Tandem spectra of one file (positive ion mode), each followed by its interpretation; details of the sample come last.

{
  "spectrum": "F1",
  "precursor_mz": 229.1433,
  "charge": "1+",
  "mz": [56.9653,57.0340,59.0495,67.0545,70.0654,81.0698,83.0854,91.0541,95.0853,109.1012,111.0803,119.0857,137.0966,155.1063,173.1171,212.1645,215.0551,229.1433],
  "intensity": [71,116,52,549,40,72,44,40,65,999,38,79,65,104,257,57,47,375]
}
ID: Ion C12H21O4+, likely [M+H]+ of C12H20O4; structure open. Confidence 0.95. Elutes at 2.2 min.
Peak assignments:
  57.0340 C3H5O+
  59.0495 C3H7O+
  67.0545 C5H7+
  81.0698 C6H9+
  83.0854 C6H11+
  91.0541 C7H7+
  95.0853 C7H11+
  109.1012 C8H13+
  119.0857 C9H11+
  137.0966 C9H13O+ (C3H8O3 lost)
  155.1063 C9H15O2+ (C3H6O2 lost)
  173.1171 C9H17O3+ (C3H4O lost)
  229.1433 C12H21O4+ (precursor)

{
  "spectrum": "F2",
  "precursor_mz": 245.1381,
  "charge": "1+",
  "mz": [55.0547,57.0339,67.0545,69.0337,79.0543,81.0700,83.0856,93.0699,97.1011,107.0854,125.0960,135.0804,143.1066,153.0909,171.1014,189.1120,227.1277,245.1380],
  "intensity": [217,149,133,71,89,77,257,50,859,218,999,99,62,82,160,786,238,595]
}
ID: The ion is C12H21O5+. Confidence 1.00. Elutes at 2.2 min.
Peak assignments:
  55.0547 C4H7+
  57.0339 C3H5O+
  67.0545 C5H7+
  69.0337 C4H5O+
  79.0543 C6H7+
  81.0700 C6H9+
  83.0856 C6H11+
  93.0699 C7H9+
  97.1011 C7H13+
  107.0854 C8H11+
  125.0960 C8H13O+
  135.0804 C9H11O+
  143.1066 C8H15O2+
  153.0909 C9H13O2+ (C3H8O3 lost)
  171.1014 C9H15O3+ (C3H6O2 lost)
  189.1120 C9H17O4+ (C3H4O lost)
  227.1277 C12H19O4+ (H2O lost)
  245.1380 C12H21O5+ (precursor)

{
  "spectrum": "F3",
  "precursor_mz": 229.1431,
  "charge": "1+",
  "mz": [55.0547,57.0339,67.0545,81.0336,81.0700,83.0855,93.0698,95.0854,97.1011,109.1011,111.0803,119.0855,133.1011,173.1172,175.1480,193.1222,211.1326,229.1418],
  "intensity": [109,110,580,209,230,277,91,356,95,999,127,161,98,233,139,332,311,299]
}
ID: The ion is C12H21O4+. Confidence 1.00. Elutes at 3.3 min.
Peak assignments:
  55.0547 C4H7+
  57.0339 C3H5O+
  67.0545 C5H7+
  81.0336 C5H5O+
  81.0700 C6H9+
  83.0855 C6H11+
  93.0698 C7H9+
  95.0854 C7H11+
  97.1011 C7H13+
  109.1011 C8H13+
  111.0803 C7H11O+
  119.0855 C9H11+
  133.1011 C10H13+ (C2H8O4 lost)
  173.1172 C9H17O3+ (C3H4O lost)
  193.1222 C12H17O2+ (2 H2O lost)
  211.1326 C12H19O3+ (H2O lost)
  229.1418 C12H21O4+ (precursor)

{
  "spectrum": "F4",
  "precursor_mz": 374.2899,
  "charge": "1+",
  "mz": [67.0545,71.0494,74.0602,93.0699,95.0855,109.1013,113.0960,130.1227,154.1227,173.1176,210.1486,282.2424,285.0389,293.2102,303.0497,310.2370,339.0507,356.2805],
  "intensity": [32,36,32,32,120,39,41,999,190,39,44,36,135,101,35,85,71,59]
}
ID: Ion C20H40NO5+, likely [M+H]+ of C20H39NO5; structure open. Confidence 0.89. Elutes at 2.9 min.
Peak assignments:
  95.0855 C7H11+
  113.0960 C7H13O+
  130.1227 C7H16NO+
  154.1227 C9H16NO+
  293.2102 C18H29O3+ (C2H11NO2 lost)
  310.2370 C18H32NO3+ (C2H8O2 lost)
  356.2805 C20H38NO4+ (H2O lost)

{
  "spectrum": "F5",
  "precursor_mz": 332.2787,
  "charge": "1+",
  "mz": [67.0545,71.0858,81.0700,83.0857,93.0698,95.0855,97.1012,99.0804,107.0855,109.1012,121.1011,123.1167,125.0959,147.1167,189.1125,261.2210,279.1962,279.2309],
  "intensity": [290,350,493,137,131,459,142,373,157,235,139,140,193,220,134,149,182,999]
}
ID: Ion C18H38NO4+, likely [M+NH4]+ of C18H34O4; structure open. Confidence 0.94. Elutes at 3.5 min.
Peak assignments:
  67.0545 C5H7+
  71.0858 C5H11+
  81.0700 C6H9+
  83.0857 C6H11+
  93.0698 C7H9+
  95.0855 C7H11+
  97.1012 C7H13+
  99.0804 C6H11O+
  107.0855 C8H11+
  109.1012 C8H13+
  121.1011 C9H13+
  123.1167 C9H15+
  125.0959 C8H13O+
  147.1167 C11H15+
  189.1125 C9H17O4+
  261.2210 C18H29O+ (H9NO3 lost)
  279.2309 C18H31O2+ (2 H2O + NH3 lost)

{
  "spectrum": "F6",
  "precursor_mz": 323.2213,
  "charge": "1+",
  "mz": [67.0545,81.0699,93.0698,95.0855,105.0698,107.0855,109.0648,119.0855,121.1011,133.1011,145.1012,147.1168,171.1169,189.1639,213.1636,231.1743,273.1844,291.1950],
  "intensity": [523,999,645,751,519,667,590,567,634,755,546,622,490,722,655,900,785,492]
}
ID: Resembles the [M+H-H2O]+ spectrum of FA 18:3;O2 (m/z 293.2111); the precursor differs by +CH2O. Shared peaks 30, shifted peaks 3. Ion formula C19H31O4+. Treat the relationship as a lead only. Elutes at 3.4 min.
Peak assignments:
  67.0545 C5H7+
  81.0699 C6H9+
  93.0698 C7H9+
  95.0855 C7H11+
  105.0698 C8H9+
  107.0855 C8H11+
  109.0648 C7H9O+
  119.0855 C9H11+
  121.1011 C9H13+
  133.1011 C10H13+
  145.1012 C11H13+
  147.1168 C11H15+

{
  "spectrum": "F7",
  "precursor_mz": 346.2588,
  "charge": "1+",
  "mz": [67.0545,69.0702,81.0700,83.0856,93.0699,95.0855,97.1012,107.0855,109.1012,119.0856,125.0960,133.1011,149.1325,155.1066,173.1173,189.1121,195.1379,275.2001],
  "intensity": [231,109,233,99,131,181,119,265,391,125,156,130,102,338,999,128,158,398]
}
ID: Ion C18H36NO5+, likely [M+NH4]+ of C18H32O5; structure open. Likely class: Fatty Acyls. Confidence 0.99. Elutes at 2.9 min.
Peak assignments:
  67.0545 C5H7+
  69.0702 C5H9+
  81.0700 C6H9+
  83.0856 C6H11+
  93.0699 C7H9+
  95.0855 C7H11+
  97.1012 C7H13+
  107.0855 C8H11+
  109.1012 C8H13+
  119.0856 C9H11+
  125.0960 C8H13O+
  133.1011 C10H13+
  149.1325 C11H17+
  155.1066 C9H15O2+
  173.1173 C9H17O3+
  189.1121 C9H17O4+
  275.2001 C18H27O2+ (H9NO3 lost)

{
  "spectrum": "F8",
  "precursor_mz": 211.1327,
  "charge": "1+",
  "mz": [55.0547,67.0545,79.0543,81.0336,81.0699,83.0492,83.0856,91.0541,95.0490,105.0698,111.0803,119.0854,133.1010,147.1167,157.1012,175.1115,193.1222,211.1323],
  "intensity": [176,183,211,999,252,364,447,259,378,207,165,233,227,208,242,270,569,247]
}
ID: The ion is C12H19O3+. Confidence 1.00. Elutes at 3.2 min.
Peak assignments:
  55.0547 C4H7+
  67.0545 C5H7+
  79.0543 C6H7+
  81.0336 C5H5O+
  81.0699 C6H9+
  83.0492 C5H7O+
  83.0856 C6H11+
  91.0541 C7H7+
  95.0490 C6H7O+
  105.0698 C8H9+
  111.0803 C7H11O+
  119.0854 C9H11+ (C3H8O3 lost)
  133.1010 C10H13+ (C2H6O3 lost)
  147.1167 C11H15+ (CH2O2 + H2O lost)
  157.1012 C12H13+ (3 H2O lost)
  175.1115 C12H15O+ (2 H2O lost)
  193.1222 C12H17O2+ (H2O lost)
  211.1323 C12H19O3+ (precursor)

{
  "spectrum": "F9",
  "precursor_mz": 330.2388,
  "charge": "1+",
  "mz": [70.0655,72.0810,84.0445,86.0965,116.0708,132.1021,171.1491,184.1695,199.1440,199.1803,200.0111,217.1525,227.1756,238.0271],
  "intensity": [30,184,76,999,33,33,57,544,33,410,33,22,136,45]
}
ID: Ion C16H32N3O4+, likely [M+H]+ of C16H31N3O4; structure open. Confidence 0.93. Elutes at 2.0 min.
Peak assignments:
  72.0810 C4H10N+
  84.0445 C4H6NO+
  86.0965 C5H12N+
  171.1491 C9H19N2O+
  184.1695 C11H22NO+
  199.1803 C11H23N2O+
  227.1756 C12H23N2O2+

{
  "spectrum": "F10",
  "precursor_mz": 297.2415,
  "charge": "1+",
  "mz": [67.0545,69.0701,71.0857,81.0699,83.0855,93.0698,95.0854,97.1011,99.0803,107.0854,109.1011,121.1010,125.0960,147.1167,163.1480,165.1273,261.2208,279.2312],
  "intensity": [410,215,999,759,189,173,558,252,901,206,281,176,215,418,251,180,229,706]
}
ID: The ion is C18H33O3+. Confidence 1.00. Elutes at 3.3 min.
Peak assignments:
  67.0545 C5H7+
  69.0701 C5H9+
  71.0857 C5H11+
  81.0699 C6H9+
  83.0855 C6H11+
  93.0698 C7H9+
  95.0854 C7H11+
  97.1011 C7H13+
  99.0803 C6H11O+
  107.0854 C8H11+
  109.1011 C8H13+
  121.1010 C9H13+
  125.0960 C8H13O+
  147.1167 C11H15+
  163.1480 C12H19+
  165.1273 C11H17O+
  261.2208 C18H29O+ (2 H2O lost)
  279.2312 C18H31O2+ (H2O lost)

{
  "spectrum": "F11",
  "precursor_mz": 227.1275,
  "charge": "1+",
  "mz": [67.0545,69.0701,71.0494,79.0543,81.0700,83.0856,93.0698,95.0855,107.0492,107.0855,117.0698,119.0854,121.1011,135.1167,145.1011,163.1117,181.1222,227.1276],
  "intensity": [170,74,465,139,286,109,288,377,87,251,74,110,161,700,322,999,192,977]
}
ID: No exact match. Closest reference: Dodecanedioic acid, O=C(O)CCCCCCCCCCC(=O)O ([M+H]+ 231.1591), shifted by -4.0313 (-H4). (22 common, 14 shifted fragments) Ion C12H19O4+, neutral C12H18O4. Reads as four fewer hydrogens (two more double bonds or rings). The link is tentative. Elutes at 3.4 min.
Peak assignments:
  67.0545 C5H7+
  69.0701 C5H9+
  71.0494 C4H7O+
  79.0543 C6H7+
  81.0700 C6H9+
  83.0856 C6H11+
  93.0698 C7H9+
  95.0855 C7H11+
  107.0492 C7H7O+
  107.0855 C8H11+
  117.0698 C9H9+
  119.0854 C9H11+
  121.1011 C9H13+
  135.1167 C10H15+ (C2H4O4 lost)
  145.1011 C11H13+ (CH6O4 lost)
  163.1117 C11H15O+ (CH2O2 + H2O lost)
  181.1222 C11H17O2+ (CH2O2 lost)
  227.1276 C12H19O4+ (precursor)

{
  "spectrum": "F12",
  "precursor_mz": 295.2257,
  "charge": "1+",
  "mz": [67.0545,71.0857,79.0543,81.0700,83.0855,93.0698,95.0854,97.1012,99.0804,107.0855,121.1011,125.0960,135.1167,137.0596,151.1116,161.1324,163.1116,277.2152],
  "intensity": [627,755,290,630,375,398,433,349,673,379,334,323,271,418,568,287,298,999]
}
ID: The ion is C18H31O3+. Likely class: Fatty Acyls. Confidence 1.00. Elutes at 3.5 min.
Peak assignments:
  67.0545 C5H7+
  71.0857 C5H11+
  79.0543 C6H7+
  81.0700 C6H9+
  83.0855 C6H11+
  93.0698 C7H9+
  95.0854 C7H11+
  97.1012 C7H13+
  99.0804 C6H11O+
  107.0855 C8H11+
  121.1011 C9H13+
  125.0960 C8H13O+
  135.1167 C10H15+
  137.0596 C8H9O2+
  151.1116 C10H15O+
  161.1324 C12H17+
  163.1116 C11H15O+
  277.2152 C18H29O2+ (H2O lost)

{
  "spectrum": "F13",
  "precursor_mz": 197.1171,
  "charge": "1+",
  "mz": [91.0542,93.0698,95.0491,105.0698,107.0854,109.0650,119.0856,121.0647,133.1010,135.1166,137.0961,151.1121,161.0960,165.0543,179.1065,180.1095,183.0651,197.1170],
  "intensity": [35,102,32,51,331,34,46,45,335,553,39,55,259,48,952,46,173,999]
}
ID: C11H16O3, seen as [M+H]+. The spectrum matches Loliolide, C1(=O)C=C2C(C)(C)CC(O)CC2(C)O1 (MSI level 2). Compound class: Benzofurans. Elutes at 2.2 min.
Peak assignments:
  91.0542 C7H7+
  93.0698 C7H9+
  95.0491 C6H7O+
  105.0698 C8H9+ (C3H8O3 lost)
  107.0854 C8H11+ (C3H6O3 lost)
  109.0650 C7H9O+ (C4H8O2 lost)
  119.0856 C9H11+ (C2H6O3 lost)
  121.0647 C8H9O+ (C3H8O2 lost)
  133.1010 C10H13+ (CH2O2 + H2O lost)
  135.1166 C10H15+ (CH2O3 lost)
  137.0961 C9H13O+ (C2H4O2 lost)
  151.1121 C10H15O+ (CH2O2 lost)
  161.0960 C11H13O+ (2 H2O lost)
  179.1065 C11H15O2+ (H2O lost)
  197.1170 C11H17O3+ (precursor)

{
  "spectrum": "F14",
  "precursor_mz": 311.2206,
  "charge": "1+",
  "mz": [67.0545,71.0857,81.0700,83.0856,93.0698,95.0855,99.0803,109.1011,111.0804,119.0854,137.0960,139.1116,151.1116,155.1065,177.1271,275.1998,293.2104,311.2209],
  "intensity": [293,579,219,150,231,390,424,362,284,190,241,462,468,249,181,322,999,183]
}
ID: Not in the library, but it fragments like FA 18:2;O offset by +13.9793 = +O -H2. 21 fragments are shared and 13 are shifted. That gives C18H30O4 ([M+H]+). The formula is firmer than the structure. Elutes at 3.3 min.
Peak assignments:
  67.0545 C5H7+
  71.0857 C5H11+
  81.0700 C6H9+
  83.0856 C6H11+
  93.0698 C7H9+
  95.0855 C7H11+
  99.0803 C6H11O+
  109.1011 C8H13+
  111.0804 C7H11O+
  119.0854 C9H11+
  137.0960 C9H13O+
  151.1116 C10H15O+
  177.1271 C12H17O+
  275.1998 C18H27O2+ (2 H2O lost)
  293.2104 C18H29O3+ (H2O lost)
  311.2209 C18H31O4+ (precursor)

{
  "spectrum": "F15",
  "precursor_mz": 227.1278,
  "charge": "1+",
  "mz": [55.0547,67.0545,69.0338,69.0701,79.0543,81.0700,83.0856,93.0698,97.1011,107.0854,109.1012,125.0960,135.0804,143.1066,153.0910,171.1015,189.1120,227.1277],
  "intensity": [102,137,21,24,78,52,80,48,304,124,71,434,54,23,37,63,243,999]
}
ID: The ion is C12H19O4+. Confidence 1.00. Elutes at 2.2 min.
Peak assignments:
  55.0547 C4H7+
  67.0545 C5H7+
  69.0338 C4H5O+
  69.0701 C5H9+
  79.0543 C6H7+
  81.0700 C6H9+
  83.0856 C6H11+
  93.0698 C7H9+
  97.1011 C7H13+
  107.0854 C8H11+
  109.1012 C8H13+
  125.0960 C8H13O+
  135.0804 C9H11O+ (C3H8O3 lost)
  143.1066 C8H15O2+ (C4H4O2 lost)
  153.0910 C9H13O2+ (C3H6O2 lost)
  171.1015 C9H15O3+ (C3H4O lost)
  189.1120 C9H17O4+ (C3H2 lost)
  227.1277 C12H19O4+ (precursor)

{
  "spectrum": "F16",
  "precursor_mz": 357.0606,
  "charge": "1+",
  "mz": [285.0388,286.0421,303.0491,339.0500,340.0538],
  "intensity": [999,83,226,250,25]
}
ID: The ion is C18H13O8+. Confidence 1.00. Elutes at 3.0 min.
Peak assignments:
  285.0388 C15H9O6+ (C3H4O2 lost)
  303.0491 C15H11O7+ (C3H2O lost)
  339.0500 C18H11O7+ (H2O lost)

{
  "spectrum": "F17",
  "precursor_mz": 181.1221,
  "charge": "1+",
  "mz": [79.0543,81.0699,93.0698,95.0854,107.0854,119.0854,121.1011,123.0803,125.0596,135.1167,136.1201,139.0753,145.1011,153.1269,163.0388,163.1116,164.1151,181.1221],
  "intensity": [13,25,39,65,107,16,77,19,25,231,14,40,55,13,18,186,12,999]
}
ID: [M+H]+, C11H16O2, CC1(C)CCCC2(C)OC(=O)C=C12, Dihydroactinidiolide [level 2]. Class: Organoheterocyclic compounds / Benzofurans. Elutes at 3.2 min.
Peak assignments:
  79.0543 C6H7+
  81.0699 C6H9+
  93.0698 C7H9+ (C4H8O2 lost)
  95.0854 C7H11+ (C4H6O2 lost)
  107.0854 C8H11+ (C3H6O2 lost)
  119.0854 C9H11+ (C2H6O2 lost)
  121.1011 C9H13+ (C2H4O2 lost)
  123.0803 C8H11O+ (C3H6O lost)
  125.0596 C7H9O2+ (C4H8 lost)
  135.1167 C10H15+ (CH2O2 lost)
  139.0753 C8H11O2+ (C3H6 lost)
  145.1011 C11H13+ (2 H2O lost)
  153.1269 C10H17O+ (CO lost)
  163.1116 C11H15O+ (H2O lost)
  181.1221 C11H17O2+ (precursor)

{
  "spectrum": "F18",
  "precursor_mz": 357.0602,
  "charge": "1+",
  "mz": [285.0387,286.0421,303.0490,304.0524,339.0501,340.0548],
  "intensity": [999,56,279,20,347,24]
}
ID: The ion is C18H13O8+. Confidence 1.00. Elutes at 2.7 min.
Peak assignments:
  285.0387 C15H9O6+ (C3H4O2 lost)
  303.0490 C15H11O7+ (C3H2O lost)
  339.0501 C18H11O7+ (H2O lost)

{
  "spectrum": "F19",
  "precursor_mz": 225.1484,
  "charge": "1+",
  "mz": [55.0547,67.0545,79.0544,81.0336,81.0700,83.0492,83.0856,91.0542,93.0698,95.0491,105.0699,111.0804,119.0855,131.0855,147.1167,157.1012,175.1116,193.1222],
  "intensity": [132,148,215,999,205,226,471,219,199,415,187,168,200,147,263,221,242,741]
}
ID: The ion is C13H21O3+. Confidence 1.00. Elutes at 3.1 min.
Peak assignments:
  55.0547 C4H7+
  67.0545 C5H7+
  79.0544 C6H7+
  81.0336 C5H5O+
  81.0700 C6H9+
  83.0492 C5H7O+
  83.0856 C6H11+
  91.0542 C7H7+
  93.0698 C7H9+
  95.0491 C6H7O+
  105.0699 C8H9+
  111.0804 C7H11O+
  119.0855 C9H11+
  131.0855 C10H11+ (C3H10O3 lost)
  147.1167 C11H15+ (C2H6O3 lost)
  157.1012 C12H13+ (CH8O3 lost)
  175.1116 C12H15O+ (CH6O2 lost)
  193.1222 C12H17O2+ (CH4O lost)

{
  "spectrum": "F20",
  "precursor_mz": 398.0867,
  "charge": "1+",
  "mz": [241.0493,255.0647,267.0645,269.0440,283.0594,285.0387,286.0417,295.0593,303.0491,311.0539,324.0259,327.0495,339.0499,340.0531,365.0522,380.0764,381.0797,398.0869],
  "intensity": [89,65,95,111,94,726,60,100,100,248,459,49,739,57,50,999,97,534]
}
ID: The ion is C20H16NO8+. Confidence 0.95. Elutes at 3.3 min.
Peak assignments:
  241.0493 C14H9O4+
  255.0647 C15H11O4+
  267.0645 C16H11O4+
  269.0440 C15H9O5+
  283.0594 C16H11O5+
  285.0387 C15H9O6+
  295.0593 C17H11O5+
  303.0491 C15H11O7+ (C5H5NO lost)
  311.0539 C17H11O6+ (C3H5NO2 lost)
  327.0495 C17H11O7+ (C3H5NO lost)
  339.0499 C18H11O7+ (C2H5NO lost)
  380.0764 C20H14NO7+ (H2O lost)
  398.0869 C20H16NO8+ (precursor)

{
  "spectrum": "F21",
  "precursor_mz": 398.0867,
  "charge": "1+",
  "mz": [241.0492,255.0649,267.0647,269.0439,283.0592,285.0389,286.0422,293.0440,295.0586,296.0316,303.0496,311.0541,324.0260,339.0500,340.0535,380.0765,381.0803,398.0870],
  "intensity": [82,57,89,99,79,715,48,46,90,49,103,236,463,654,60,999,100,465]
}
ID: The ion is C20H16NO8+. Confidence 0.95. Elutes at 3.5 min.
Peak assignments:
  241.0492 C14H9O4+
  255.0649 C15H11O4+
  267.0647 C16H11O4+
  269.0439 C15H9O5+
  283.0592 C16H11O5+
  285.0389 C15H9O6+
  293.0440 C17H9O5+
  295.0586 C17H11O5+
  303.0496 C15H11O7+ (C5H5NO lost)
  311.0541 C17H11O6+ (C3H5NO2 lost)
  339.0500 C18H11O7+ (C2H5NO lost)
  380.0765 C20H14NO7+ (H2O lost)
  398.0870 C20H16NO8+ (precursor)

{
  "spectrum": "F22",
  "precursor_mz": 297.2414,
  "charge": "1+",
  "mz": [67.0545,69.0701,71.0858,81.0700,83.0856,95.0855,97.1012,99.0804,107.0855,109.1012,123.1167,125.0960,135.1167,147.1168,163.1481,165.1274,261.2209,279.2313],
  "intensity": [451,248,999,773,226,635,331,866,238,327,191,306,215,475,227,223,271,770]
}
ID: The ion is C18H33O3+. Confidence 1.00. Elutes at 3.5 min.
Peak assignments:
  67.0545 C5H7+
  69.0701 C5H9+
  71.0858 C5H11+
  81.0700 C6H9+
  83.0856 C6H11+
  95.0855 C7H11+
  97.1012 C7H13+
  99.0804 C6H11O+
  107.0855 C8H11+
  109.1012 C8H13+
  123.1167 C9H15+
  125.0960 C8H13O+
  135.1167 C10H15+
  147.1168 C11H15+
  163.1481 C12H19+
  165.1274 C11H17O+
  261.2209 C18H29O+ (2 H2O lost)
  279.2313 C18H31O2+ (H2O lost)

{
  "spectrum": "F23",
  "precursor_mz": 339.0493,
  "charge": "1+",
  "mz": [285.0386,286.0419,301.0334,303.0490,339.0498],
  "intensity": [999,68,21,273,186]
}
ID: Best ion formula, uncertain: C18H11O7+. Confidence 0.78. Elutes at 3.0 min.
Peak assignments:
  285.0386 C15H9O6+ (C3H2O lost)
  339.0498 C18H11O7+ (precursor)

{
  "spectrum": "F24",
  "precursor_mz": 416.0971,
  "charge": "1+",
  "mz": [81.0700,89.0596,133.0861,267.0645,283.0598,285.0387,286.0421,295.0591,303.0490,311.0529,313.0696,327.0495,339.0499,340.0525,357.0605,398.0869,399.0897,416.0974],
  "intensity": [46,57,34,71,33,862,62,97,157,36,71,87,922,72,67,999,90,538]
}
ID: The ion is C20H18NO9+. Confidence 1.00. Elutes at 2.7 min.
Peak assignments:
  81.0700 C6H9+
  89.0596 C4H9O2+
  267.0645 C16H11O4+
  285.0387 C15H9O6+
  295.0591 C17H11O5+
  303.0490 C15H11O7+
  313.0696 C17H13O6+
  327.0495 C17H11O7+ (C3H7NO2 lost)
  339.0499 C18H11O7+ (C2H7NO2 lost)
  357.0605 C18H13O8+ (C2H5NO lost)
  398.0869 C20H16NO8+ (H2O lost)
  416.0974 C20H18NO9+ (precursor)

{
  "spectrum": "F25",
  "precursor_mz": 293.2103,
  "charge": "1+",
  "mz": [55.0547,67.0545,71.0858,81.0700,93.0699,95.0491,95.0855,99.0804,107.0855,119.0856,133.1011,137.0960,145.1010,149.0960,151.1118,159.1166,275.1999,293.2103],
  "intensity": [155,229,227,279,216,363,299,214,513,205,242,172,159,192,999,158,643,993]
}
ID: The ion is C18H29O3+. Likely class: Fatty Acyls. Confidence 1.00. Elutes at 3.3 min.
Peak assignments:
  55.0547 C4H7+
  67.0545 C5H7+
  71.0858 C5H11+
  81.0700 C6H9+
  93.0699 C7H9+
  95.0491 C6H7O+
  95.0855 C7H11+
  99.0804 C6H11O+
  107.0855 C8H11+
  119.0856 C9H11+
  133.1011 C10H13+
  137.0960 C9H13O+
  145.1010 C11H13+
  149.0960 C10H13O+
  151.1118 C10H15O+
  159.1166 C12H15+
  275.1999 C18H27O2+ (H2O lost)
  293.2103 C18H29O3+ (precursor)

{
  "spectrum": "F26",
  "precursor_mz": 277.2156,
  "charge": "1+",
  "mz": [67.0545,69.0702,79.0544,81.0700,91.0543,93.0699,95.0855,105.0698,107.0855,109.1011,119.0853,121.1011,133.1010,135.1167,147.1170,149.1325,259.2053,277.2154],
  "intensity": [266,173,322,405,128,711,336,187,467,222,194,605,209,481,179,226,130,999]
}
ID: The ion is C18H29O2+. Confidence 1.00. Elutes at 3.3 min.
Peak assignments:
  67.0545 C5H7+
  69.0702 C5H9+
  79.0544 C6H7+
  81.0700 C6H9+
  91.0543 C7H7+
  93.0699 C7H9+
  95.0855 C7H11+
  105.0698 C8H9+
  107.0855 C8H11+
  109.1011 C8H13+
  119.0853 C9H11+
  121.1011 C9H13+
  133.1010 C10H13+
  135.1167 C10H15+
  147.1170 C11H15+
  149.1325 C11H17+
  259.2053 C18H27O+ (H2O lost)
  277.2154 C18H29O2+ (precursor)

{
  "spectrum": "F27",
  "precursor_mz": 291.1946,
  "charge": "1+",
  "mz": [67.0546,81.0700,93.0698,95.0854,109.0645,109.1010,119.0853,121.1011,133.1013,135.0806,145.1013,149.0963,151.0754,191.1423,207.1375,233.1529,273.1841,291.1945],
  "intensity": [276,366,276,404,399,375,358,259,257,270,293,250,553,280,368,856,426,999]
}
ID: The ion is C18H27O3+. Confidence 1.00. Elutes at 2.7 min.
Peak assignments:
  67.0546 C5H7+
  81.0700 C6H9+
  93.0698 C7H9+
  95.0854 C7H11+
  109.0645 C7H9O+
  109.1010 C8H13+
  119.0853 C9H11+
  121.1011 C9H13+
  133.1013 C10H13+
  135.0806 C9H11O+
  145.1013 C11H13+
  149.0963 C10H13O+
  151.0754 C9H11O2+
  191.1423 C13H19O+
  207.1375 C13H19O2+ (C5H8O lost)
  233.1529 C15H21O2+ (C3H6O lost)
  273.1841 C18H25O2+ (H2O lost)
  291.1945 C18H27O3+ (precursor)

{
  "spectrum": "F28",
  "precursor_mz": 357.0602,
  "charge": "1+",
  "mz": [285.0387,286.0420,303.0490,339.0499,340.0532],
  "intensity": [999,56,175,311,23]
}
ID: The ion is C18H13O8+. Confidence 1.00. Elutes at 3.5 min.
Peak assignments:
  285.0387 C15H9O6+ (C3H4O2 lost)
  303.0490 C15H11O7+ (C3H2O lost)
  339.0499 C18H11O7+ (H2O lost)

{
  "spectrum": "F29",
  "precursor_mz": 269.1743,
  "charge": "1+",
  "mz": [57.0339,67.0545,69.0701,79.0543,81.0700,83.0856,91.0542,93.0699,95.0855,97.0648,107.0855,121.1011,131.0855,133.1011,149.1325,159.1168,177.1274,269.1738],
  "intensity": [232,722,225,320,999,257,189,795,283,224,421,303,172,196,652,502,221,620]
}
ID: The ion is C15H25O4+. Confidence 1.00. Elutes at 3.2 min.
Peak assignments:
  57.0339 C3H5O+
  67.0545 C5H7+
  69.0701 C5H9+
  79.0543 C6H7+
  81.0700 C6H9+
  83.0856 C6H11+
  91.0542 C7H7+
  93.0699 C7H9+
  95.0855 C7H11+
  97.0648 C6H9O+
  107.0855 C8H11+
  121.1011 C9H13+
  131.0855 C10H11+
  133.1011 C10H13+
  149.1325 C11H17+
  159.1168 C12H15+
  177.1274 C12H17O+ (C3H8O3 lost)
  269.1738 C15H25O4+ (precursor)

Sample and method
Source given for the study: environmental samples
MS platform: Q Exactive
Study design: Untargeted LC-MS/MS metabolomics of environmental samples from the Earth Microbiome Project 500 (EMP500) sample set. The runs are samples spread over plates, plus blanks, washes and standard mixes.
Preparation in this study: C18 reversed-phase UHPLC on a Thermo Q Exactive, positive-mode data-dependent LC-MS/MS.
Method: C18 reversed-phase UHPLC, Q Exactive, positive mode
Project: EMP 500 Metabolomics
